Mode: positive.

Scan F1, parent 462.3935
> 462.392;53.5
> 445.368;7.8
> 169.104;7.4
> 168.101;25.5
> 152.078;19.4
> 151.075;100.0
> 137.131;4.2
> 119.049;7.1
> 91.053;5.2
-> Composition C29H52NO3+; not identified further. Confidence 1.00. RT 681 s.
Peak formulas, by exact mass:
  462.392 = C29H52NO3+ (precursor)
  445.368 = C29H49O3+ (loss of NH3)
  168.101 = C9H14NO2+
  151.075 = C9H11O2+
  119.049 = C8H7O+
  91.053 = C7H7+

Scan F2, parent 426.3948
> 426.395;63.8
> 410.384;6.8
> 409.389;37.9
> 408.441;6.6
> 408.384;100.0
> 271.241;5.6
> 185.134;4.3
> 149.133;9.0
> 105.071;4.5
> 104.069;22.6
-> Composition C26H52NO3+; not identified further. Confidence 0.97. RT 694 s.
Peak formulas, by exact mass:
  426.395 = C26H52NO3+ (precursor)
  408.384 = C26H50NO2+ (loss of H2O)
  149.133 = C11H17+

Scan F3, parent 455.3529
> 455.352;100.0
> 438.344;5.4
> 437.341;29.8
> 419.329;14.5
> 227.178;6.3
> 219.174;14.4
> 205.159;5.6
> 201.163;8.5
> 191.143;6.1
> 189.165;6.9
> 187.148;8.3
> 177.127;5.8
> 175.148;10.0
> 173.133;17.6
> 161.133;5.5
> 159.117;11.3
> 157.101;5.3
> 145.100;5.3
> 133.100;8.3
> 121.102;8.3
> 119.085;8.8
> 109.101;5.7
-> Likely formula C30H46O3 ([M+H]+, ion C30H47O3+). Confidence 0.82. RT 493 s.
Peak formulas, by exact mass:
  455.352 = C30H47O3+ (precursor)
  437.341 = C30H45O2+ (loss of H2O)
  419.329 = C30H43O+ (loss of 2 H2O)
  227.178 = C17H23+
  219.174 = C15H23O+
  205.159 = C14H21O+
  201.163 = C15H21+
  191.143 = C13H19O+
  187.148 = C14H19+
  177.127 = C12H17O+
  175.148 = C13H19+
  173.133 = C13H17+
  161.133 = C12H17+
  159.117 = C12H15+
  157.101 = C12H13+
  145.100 = C11H13+
  133.100 = C10H13+
  121.102 = C9H13+
  119.085 = C9H11+
  109.101 = C8H13+

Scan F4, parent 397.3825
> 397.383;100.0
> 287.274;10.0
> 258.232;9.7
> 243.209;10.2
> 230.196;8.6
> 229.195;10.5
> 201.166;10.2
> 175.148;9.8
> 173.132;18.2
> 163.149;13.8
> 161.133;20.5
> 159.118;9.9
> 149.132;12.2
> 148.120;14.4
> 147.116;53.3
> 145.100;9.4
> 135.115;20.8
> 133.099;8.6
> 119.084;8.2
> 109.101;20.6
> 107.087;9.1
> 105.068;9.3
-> Composition C29H49+; not identified further. Class: Steroids and steroid derivatives. Confidence 0.99. RT 657 s.
Ranked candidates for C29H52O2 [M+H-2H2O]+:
  CCC(CCC(C)C1CCC2C3CCC4CC(O)CCC4(C)C3CC(O)C12C)C(C)C, p=6%
  Stigmastane-3,6-diol, CCC(CCC(C)C1CCC2C3CC(O)C4CC(O)CCC4(C)C3CCC12C)C(C)C, p=5%
  not listed, p=89%
Peak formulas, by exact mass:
  397.383 = C29H49+ (precursor)
  287.274 = C21H35+
  229.195 = C17H25+
  175.148 = C13H19+
  173.132 = C13H17+
  163.149 = C12H19+
  161.133 = C12H17+
  159.118 = C12H15+
  149.132 = C11H17+
  147.116 = C11H15+
  109.101 = C8H13+

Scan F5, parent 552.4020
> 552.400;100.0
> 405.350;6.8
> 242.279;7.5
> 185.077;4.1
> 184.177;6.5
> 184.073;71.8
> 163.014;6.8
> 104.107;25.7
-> [M+H]+ of LPC 20:0, C28H58NO7P (rule-based lipid annotation). RT 540 s.
Peak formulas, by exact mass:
  552.400 = C28H59NO7P+ (precursor)
  405.350 = C23H50O3P+
  184.073 = C5H15NO4P+
  104.107 = C5H14NO+

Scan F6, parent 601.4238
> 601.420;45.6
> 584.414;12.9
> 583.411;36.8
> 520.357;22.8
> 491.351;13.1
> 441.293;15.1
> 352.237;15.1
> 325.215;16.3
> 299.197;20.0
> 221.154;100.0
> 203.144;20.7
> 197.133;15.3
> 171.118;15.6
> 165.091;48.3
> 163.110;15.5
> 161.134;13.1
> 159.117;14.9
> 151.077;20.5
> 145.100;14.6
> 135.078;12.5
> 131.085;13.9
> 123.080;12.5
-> Composition C40H57O4+; not identified further. Class: Prenol lipids. Confidence 0.97. RT 613 s.
Peak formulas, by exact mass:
  520.357 = C34H48O4+•
  491.351 = C33H47O3+
  325.215 = C22H29O2+
  221.154 = C14H21O2+
  203.144 = C14H19O+
  197.133 = C15H17+
  165.091 = C10H13O2+
  159.117 = C12H15+
  131.085 = C10H11+
  123.080 = C8H11O+

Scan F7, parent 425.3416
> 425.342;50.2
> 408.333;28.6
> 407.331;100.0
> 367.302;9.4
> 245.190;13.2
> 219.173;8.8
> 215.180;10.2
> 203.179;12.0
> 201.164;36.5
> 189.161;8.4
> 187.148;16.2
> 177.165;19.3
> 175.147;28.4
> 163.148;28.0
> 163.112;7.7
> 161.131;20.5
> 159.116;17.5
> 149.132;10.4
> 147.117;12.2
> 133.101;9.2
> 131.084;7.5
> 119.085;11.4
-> Composition C29H45O2+; not identified further. Confidence 1.00. RT 602 s.
Peak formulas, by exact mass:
  425.342 = C29H45O2+ (precursor)
  407.331 = C29H43O+ (loss of H2O)
  367.302 = C26H39O+ (loss of C3H6O)
  245.190 = C17H25O+
  219.173 = C15H23O+
  215.180 = C16H23+
  203.179 = C15H23+
  201.164 = C15H21+
  187.148 = C14H19+
  177.165 = C13H21+
  175.147 = C13H19+
  163.148 = C12H19+
  163.112 = C11H15O+
  159.116 = C12H15+
  149.132 = C11H17+
  147.117 = C11H15+
  133.101 = C10H13+
  119.085 = C9H11+

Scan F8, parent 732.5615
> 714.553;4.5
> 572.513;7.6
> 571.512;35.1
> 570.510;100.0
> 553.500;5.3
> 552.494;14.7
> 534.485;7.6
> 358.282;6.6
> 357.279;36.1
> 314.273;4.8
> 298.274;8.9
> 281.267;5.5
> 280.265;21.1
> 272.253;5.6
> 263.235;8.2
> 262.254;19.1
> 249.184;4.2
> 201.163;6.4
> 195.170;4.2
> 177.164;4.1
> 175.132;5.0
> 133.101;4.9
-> Likely formula C40H77NO10 ([M+H]+, ion C40H78NO10+). Class: Sphingolipids. Confidence 0.93. RT 660 s.
Peak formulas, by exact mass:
  714.553 = C40H76NO9+ (loss of H2O)
  570.510 = C34H68NO5+
  357.279 = C24H37O2+
  298.274 = C18H36NO2+
  280.265 = C18H34NO+
  262.254 = C18H32N+
  249.184 = C16H25O2+
  201.163 = C15H21+
  177.164 = C13H21+
  175.132 = C9H19O3+
  133.101 = C10H13+

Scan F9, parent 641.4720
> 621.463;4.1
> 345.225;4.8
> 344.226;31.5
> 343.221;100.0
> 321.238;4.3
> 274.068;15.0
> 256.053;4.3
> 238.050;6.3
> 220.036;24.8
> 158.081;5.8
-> Not annotated. RT 506 s.

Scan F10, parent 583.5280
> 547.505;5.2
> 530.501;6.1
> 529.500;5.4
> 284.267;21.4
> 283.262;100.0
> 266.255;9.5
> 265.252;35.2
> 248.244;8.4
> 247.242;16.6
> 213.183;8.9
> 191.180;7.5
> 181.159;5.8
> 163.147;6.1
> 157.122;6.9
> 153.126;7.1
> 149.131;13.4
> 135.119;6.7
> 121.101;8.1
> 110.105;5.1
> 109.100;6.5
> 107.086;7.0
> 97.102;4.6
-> Likely formula C36H70O5 ([M+H]+, ion C36H71O5+). Class: Fatty Acyls. Confidence 0.96. RT 784 s.
Ranked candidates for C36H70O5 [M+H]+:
  12-(12-hydroxyoctadecanoyloxy)octadecanoic acid, CCCCCCC(O)CCCCCCCCCCC(=O)OC(CCCCCC)CCCCCCCCCCC(=O)O, p=13%
  12-(7-hydroxyoctadecanoyloxy)octadecanoic acid, CCCCCCCCCCCC(O)CCCCCC(=O)OC(CCCCCC)CCCCCCCCCCC(=O)O, p=6%
  not listed, p=81%
Peak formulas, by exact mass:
  547.505 = C36H67O3+ (loss of 2 H2O)
  529.500 = C36H65O2+ (loss of 3 H2O)
  283.262 = C18H35O2+
  265.252 = C18H33O+
  247.242 = C18H31+
  191.180 = C14H23+
  181.159 = C12H21O+
  157.122 = C9H17O2+
  121.101 = C9H13+
  107.086 = C8H11+

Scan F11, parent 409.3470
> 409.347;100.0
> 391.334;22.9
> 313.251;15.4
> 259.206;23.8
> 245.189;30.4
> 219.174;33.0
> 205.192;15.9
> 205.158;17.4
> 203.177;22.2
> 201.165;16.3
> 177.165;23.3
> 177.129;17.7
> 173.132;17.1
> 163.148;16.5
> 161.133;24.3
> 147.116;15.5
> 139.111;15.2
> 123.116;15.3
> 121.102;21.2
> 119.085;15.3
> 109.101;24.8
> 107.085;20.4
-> Precursor ion composition C29H45O+; no structure assigned. RT 580 s.
Peak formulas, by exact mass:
  409.347 = C29H45O+ (precursor)
  391.334 = C29H43+ (loss of H2O)
  313.251 = C22H33O+ (loss of C7H12)
  259.206 = C18H27O+
  245.189 = C17H25O+
  219.174 = C15H23O+
  205.158 = C14H21O+
  201.165 = C15H21+
  173.132 = C13H17+
  163.148 = C12H19+
  161.133 = C12H17+
  147.116 = C11H15+
  139.111 = C9H15O+
  123.116 = C9H15+
  121.102 = C9H13+
  119.085 = C9H11+
  109.101 = C8H13+
  107.085 = C8H11+

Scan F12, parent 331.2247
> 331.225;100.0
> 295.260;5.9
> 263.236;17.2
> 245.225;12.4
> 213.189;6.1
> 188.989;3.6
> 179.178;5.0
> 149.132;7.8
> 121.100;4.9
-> Composition C19H32NaO3+; not identified further. Another ion of the same compound would help confirm this. Confidence 0.92. RT 532 s.
Peak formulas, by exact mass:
  331.225 = C19H32NaO3+ (precursor)
  149.132 = C11H17+
  121.100 = C9H13+

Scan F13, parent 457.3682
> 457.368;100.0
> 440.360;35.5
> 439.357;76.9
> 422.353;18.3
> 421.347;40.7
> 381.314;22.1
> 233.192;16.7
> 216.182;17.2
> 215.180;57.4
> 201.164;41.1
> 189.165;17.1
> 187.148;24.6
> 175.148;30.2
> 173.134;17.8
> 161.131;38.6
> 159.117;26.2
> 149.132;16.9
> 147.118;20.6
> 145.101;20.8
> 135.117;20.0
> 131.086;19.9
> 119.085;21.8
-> Composition C30H49O3+; not identified further. Confidence 1.00. RT 511 s.
Peak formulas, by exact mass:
  457.368 = C30H49O3+ (precursor)
  439.357 = C30H47O2+ (loss of H2O)
  421.347 = C30H45O+ (loss of 2 H2O)
  381.314 = C27H41O+ (loss of C3H8O2)
  215.180 = C16H23+
  201.164 = C15H21+
  189.165 = C14H21+
  187.148 = C14H19+
  175.148 = C13H19+
  159.117 = C12H15+
  149.132 = C11H17+
  147.118 = C11H15+
  145.101 = C11H13+
  135.117 = C10H15+
  131.086 = C10H11+
  119.085 = C9H11+

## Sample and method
Organism: Homo sapiens
Acquired on: maXis
Study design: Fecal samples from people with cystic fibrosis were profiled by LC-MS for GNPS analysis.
Sample metadata: material: feces; clinical group: cystic fibrosis
Title: CF Fecal study
